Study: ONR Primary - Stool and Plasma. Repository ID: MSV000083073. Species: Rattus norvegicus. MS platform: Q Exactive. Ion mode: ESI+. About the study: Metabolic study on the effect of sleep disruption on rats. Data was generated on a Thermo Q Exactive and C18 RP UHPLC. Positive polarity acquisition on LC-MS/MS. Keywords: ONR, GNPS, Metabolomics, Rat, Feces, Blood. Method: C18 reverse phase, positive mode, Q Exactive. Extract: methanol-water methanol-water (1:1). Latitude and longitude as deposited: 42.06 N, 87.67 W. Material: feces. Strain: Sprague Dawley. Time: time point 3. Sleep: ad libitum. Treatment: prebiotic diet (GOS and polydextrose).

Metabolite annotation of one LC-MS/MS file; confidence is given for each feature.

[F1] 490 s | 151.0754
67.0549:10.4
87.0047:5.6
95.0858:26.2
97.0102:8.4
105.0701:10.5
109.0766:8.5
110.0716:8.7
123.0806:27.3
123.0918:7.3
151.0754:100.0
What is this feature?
Composition C9H11O2+; not identified further.

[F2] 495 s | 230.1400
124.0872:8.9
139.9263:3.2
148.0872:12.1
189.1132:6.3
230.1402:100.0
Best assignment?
Composition C12H16N5+; not identified further.

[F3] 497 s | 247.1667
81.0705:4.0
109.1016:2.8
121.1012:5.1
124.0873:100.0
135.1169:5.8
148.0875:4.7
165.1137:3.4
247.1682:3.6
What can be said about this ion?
Composition C12H19N6+; not identified further.

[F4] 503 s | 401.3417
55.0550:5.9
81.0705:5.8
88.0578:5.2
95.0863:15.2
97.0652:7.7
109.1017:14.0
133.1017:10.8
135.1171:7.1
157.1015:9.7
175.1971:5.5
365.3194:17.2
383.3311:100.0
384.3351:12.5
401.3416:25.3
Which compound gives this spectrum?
Composition C27H45O2+; not identified further.

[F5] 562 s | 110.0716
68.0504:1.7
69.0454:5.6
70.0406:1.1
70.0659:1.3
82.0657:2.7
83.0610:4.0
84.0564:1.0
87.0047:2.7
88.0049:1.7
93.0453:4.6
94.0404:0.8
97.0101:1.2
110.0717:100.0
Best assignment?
Composition C5H8N3+; not identified further.

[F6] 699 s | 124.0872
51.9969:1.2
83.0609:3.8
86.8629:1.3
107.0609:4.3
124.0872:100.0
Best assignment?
Composition C6H10N3+; not identified further.

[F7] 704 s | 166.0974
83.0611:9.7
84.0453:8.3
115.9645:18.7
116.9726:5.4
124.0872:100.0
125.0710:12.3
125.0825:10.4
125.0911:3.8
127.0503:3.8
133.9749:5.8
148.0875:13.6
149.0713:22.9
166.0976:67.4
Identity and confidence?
C8H12N3O+; most likely C8H11N3O as [M+H]+. No structure assigned.

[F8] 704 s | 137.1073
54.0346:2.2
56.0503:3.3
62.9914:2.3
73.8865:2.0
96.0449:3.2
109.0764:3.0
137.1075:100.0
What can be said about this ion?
C8H13N2+; most likely C8H12N2 as [M+H]+. No structure assigned.
Chance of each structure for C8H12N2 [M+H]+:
  0.40 2-ethyl-3,5-dimethylpyrazine, CCc1ncc(C)nc1C
  0.07 5-ethyl-5-methyl-1,4-diazepine, CCC1(C)C=CN=CC=N1
  0.53 none of these
